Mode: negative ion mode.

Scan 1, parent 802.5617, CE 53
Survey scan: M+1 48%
78.0209 / 2
78.9594 / 100 <O3P->
83.0515 / 2
89.8776 / 2
91.9752 / 11
93.8798 / 2
113.9824 / 2
168.0442 / 4
255.2332 / 25 <C16H31O2->
256.2362 / 13
279.2332 / 43 <C18H31O2->
280.2368 / 26
298.7818 / 3
742.5380 / 3
743.5447 / 50
ID: Level 3: PC 16:0_18:2 | C42H80NO8P | [M+HCOO]-. Retention 8.4 min.

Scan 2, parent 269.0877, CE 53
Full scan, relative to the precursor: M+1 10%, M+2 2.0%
59.0137 / 7 <C2H3O2->
89.0250 / 100 <C3H5O3->
151.8446 / 6
179.0566 / 6 <C6H11O6- (C3H6O3 lost)>
246.3011 / 6
ID: Ion formula C9H17O9-; adduct and structure open. Confidence 0.96. Retention 8.5 min.

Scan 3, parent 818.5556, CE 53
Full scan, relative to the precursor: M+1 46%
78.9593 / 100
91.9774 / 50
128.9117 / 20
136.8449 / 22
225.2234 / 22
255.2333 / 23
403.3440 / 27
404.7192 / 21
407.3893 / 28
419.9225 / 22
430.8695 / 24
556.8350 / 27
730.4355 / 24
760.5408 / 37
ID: Not annotated. Retention 8.5 min.

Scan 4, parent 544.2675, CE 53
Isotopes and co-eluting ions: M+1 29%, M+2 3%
78.9594 / 100 <O3P->
96.9707 / 3
101.0624 / 1
152.9970 / 20 <C3H6O5P->
339.6791 / 2
405.7957 / 1
431.5273 / 2
544.2681 / 16 <C26H43NO9P- (precursor)>
ID: Likely formula C26H44NO9P ([M-H]-, ion C26H43NO9P-). Confidence 0.96. Retention 8.6 min.

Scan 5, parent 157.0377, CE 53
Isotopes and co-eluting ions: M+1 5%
59.0249 / 22
71.0252 / 20 <C2H3N2O- (C2H2N2O2 lost)>
73.8771 / 3
82.0986 / 3
97.0053 / 100 <C3HN2O2- (CH4N2O lost)>
114.0323 / 74
139.0892 / 4
157.0381 / 10 <C4H5N4O3- (precursor)>
ID: Ion formula C4H5N4O3-; adduct and structure open. Confidence 0.91. Retention 8.6 min.

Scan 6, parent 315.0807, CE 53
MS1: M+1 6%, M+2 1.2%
59.0250 / 11
97.0054 / 57 <C3HN2O2->
108.9777 / 14 <CHO6->
114.0320 / 34 <C3H4N3O2->
123.0102 / 29
157.0379 / 100 <C4H5N4O3->
289.9938 / 12
302.0371 / 13
313.0760 / 15
ID: Ion formula C8H11N8O6-; adduct and structure open. Confidence 0.92. Retention 8.6 min.

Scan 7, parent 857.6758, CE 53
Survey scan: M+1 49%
78.9594 / 100 <O3P->
168.0442 / 4 <C4H11NO4P->
797.6531 / 6
857.6754 / 9 <C48H94N2O8P- (precursor)>
ID: Lipid SM 42:2;O2 (C47H93N2O6P, [M+HCOO]-); chains and positions are not fixed. Confidence 0.98. Retention 8.8 min.

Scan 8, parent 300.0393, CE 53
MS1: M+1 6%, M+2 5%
59.0427 / 7
61.9099 / 7
79.9579 / 43
80.9657 / 34 <HO3S->
85.0942 / 8
88.8883 / 8
91.9734 / 8
96.9611 / 100 <HO4S->
116.1564 / 8
138.9719 / 52 <C2H3O5S->
157.8710 / 8
173.1529 / 9
198.9929 / 24 <C4H7O7S->
242.8762 / 8
257.0262 / 8
300.0395 / 61 <C8H14NO9S- (precursor)>
ID: Likely formula C8H15NO9S ([M-H]-, ion C8H14NO9S-). Class: Organooxygen compounds. Confidence 0.98. Retention 8.8 min.
Ranked candidates for C8H15NO9S [M-H]-: N-Acetylglucosamine 6-sulfate, CC(=O)NC1C(O)OC(COS(=O)(=O)O)C(O)C1O (42%); CC(=O)NC1C(O)OC(CO)C(OS(=O)(=O)O)C1O (23%); N-acetyl-d-galactosamine 4-sulfate, CC(=O)NC(C=O)C(O)C(OS(=O)(=O)O)C(O)CO (5%); N-Acetylgalactosamine 6-sulfate, CC(=O)NC(C=O)C(O)C(O)C(O)COS(=O)(=O)O (5%); other (25%)

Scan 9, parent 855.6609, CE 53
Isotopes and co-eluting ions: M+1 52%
78.9594 / 100 <O3P->
168.0441 / 4
795.6403 / 4 <C46H88N2O6P- (C2H4O2 lost)>
855.6621 / 8 <C48H92N2O8P- (precursor)>
ID: Lipid SM 42:3;O2 (C47H91N2O6P, [M+HCOO]-); chains and positions are not fixed. Confidence 0.94. Retention 8.8 min.

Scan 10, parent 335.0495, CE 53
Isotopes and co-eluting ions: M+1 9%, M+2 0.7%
69.0095 / 12 <C2HN2O->
96.0214 / 8 <C3H2N3O->
124.0165 / 26 <C4H2N3O2->
167.0221 / 100 <C5H3N4O3->
238.8076 / 2
276.2659 / 2
316.8973 / 2
ID: Ion formula C10H7N8O6-; adduct and structure open. Confidence 0.95. Retention 8.9 min.

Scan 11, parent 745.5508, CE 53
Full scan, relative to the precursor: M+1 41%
78.9594 / 100 <O3P->
91.9738 / 2
168.0442 / 6 <C4H11NO4P->
685.5297 / 5 <C38H74N2O6P- (C2H4O2 lost)>
745.5519 / 9 <C40H78N2O8P- (precursor)>
ID: Likely formula C39H77N2O6P ([M+HCOO]-, ion C40H78N2O8P-). Confidence 0.99. Retention 8.9 min.

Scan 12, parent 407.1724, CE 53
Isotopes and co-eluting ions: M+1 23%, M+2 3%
72.0092 / 12 <C2H2NO2->
74.0248 / 18 <C2H4NO2->
102.9573 / 3
116.0519 / 67 <C8H6N->
142.0673 / 10 <C10H8N->
159.0939 / 8 <C10H11N2->
186.0580 / 4
203.0834 / 100 <C11H11N2O2->
282.9057 / 4
ID: Ion formula C22H23N4O4-; adduct and structure open. Confidence 0.99. Retention 9.0 min.

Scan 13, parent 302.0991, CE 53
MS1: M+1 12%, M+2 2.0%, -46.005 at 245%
91.9729 / 20
123.0570 / 12 <C6H7N2O->
124.0532 / 14 <C7H8O2-•>
149.8795 / 10
256.0943 / 100 <C10H14N3O5- (CH2O2 lost)>
ID: Ion formula C11H16N3O7-; adduct and structure open. Confidence 1.00. Retention 9.0 min.

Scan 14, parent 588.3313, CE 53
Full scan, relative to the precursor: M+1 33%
59.0137 / 10 <C2H3O2->
71.0137 / 2
78.9594 / 76 <O3P->
83.0507 / 1
91.9743 / 2
96.9700 / 1
152.9972 / 4 <C3H6O5P->
168.0442 / 6 <C4H11NO4P->
205.1957 / 1
224.0692 / 1
242.0795 / 3
259.2435 / 2
303.2329 / 14 <C20H31O2->
528.3096 / 95 <C27H47NO7P- (C2H4O2 lost)>
588.3313 / 100 <C29H51NO9P- (precursor)>
ID: LPC 20:4, C28H50NO7P, [M+HCOO]-; lysophosphatidylcholine by its class-specific fragments. Retention 9.0 min.

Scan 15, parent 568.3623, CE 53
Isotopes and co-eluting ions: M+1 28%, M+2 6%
78.9594 / 35 <O3P->
152.9971 / 2
168.0441 / 2
283.2643 / 100 <C18H35O2->
508.3407 / 53
568.3623 / 78 <C27H55NO9P- (precursor)>
ID: [M+HCOO]- of LPC 18:0, C26H54NO7P (rule-based lipid annotation). Branching and the place of the chain on the backbone are not determined. Retention 9.0 min.

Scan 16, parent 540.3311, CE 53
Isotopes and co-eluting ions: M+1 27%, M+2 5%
60.0393 / 3
78.9594 / 28 <O3P->
152.9969 / 2
168.0443 / 2
242.0803 / 1
255.2333 / 100 <C16H31O2->
480.3095 / 47 <C23H47NO7P- (C2H4O2 lost)>
540.3309 / 61 <C25H51NO9P- (precursor)>
ID: LPC 16:0, C24H50NO7P, [M+HCOO]-; lysophosphatidylcholine by its class-specific fragments. Retention 9.1 min.

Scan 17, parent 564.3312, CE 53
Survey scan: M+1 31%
56.0367 / 4
78.9594 / 50 <O3P->
91.9722 / 1
91.9776 / 1
152.9967 / 3
168.0442 / 3
242.0813 / 2
261.2215 / 1
279.2329 / 100 <C18H31O2->
504.3100 / 81 <C25H47NO7P- (C2H4O2 lost)>
564.3314 / 98 <C27H51NO9P- (precursor)>
ID: Fragments are those of a lysophosphatidylcholine. Mass fits LPC 18:2, C26H50NO7P, as [M+HCOO]-. The chain is known only by its carbons and double bonds. Retention 9.1 min.

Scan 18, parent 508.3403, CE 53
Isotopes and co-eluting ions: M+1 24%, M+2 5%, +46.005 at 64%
78.9594 / 99 <O3P->
152.9970 / 3
168.0444 / 4 <C4H11NO4P->
224.0699 / 3
283.2644 / 57 <C18H35O2->
508.3410 / 100 <C25H51NO7P- (precursor)>
ID: Tentative composition C25H51NO7P-. Confidence 0.83. Retention 9.1 min.

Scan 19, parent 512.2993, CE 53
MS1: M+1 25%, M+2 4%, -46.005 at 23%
70.9628 / 3
78.9594 / 78 <O3P->
168.0442 / 5 <C4H11NO4P->
218.0729 / 3
224.0704 / 4
227.2022 / 100 <C14H27O2->
245.9732 / 3
263.1561 / 4
434.9402 / 3
452.2792 / 57 <C21H43NO7P- (C2H4O2 lost)>
512.3000 / 61 <C23H47NO9P- (precursor)>
ID: [M+HCOO]- of LPC 14:0, C22H46NO7P (rule-based lipid annotation). Retention 9.3 min.

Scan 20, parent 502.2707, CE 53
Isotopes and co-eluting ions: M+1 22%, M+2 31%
78.9594 / 73
152.9968 / 3
168.0443 / 4
224.0697 / 5
227.2023 / 100 <C14H27O2->
452.2787 / 48
502.2709 / 37 <C22H46ClNO7P- (precursor)>
ID: Lipid LPC 14:0 (C22H46NO7P, [M+Cl]-); chains and positions are not fixed. Confidence 0.93. Retention 9.3 min.

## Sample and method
Organism: Rattus norvegicus
MS platform: Thermo Q Exactive Orbitrap
Study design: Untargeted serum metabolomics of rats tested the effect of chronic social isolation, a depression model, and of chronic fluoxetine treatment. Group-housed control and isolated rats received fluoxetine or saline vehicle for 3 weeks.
This injection: material: serum; health: chronic social isolation (depression model); treatment: vehicle (saline); time: 3 weeks treatment; group: Chronic social isolation
Title: Potential serum metabolite markers and predictive features of depressive-like behavior and effective fluoxetine treatment in chronically socially isolated rats
Accession: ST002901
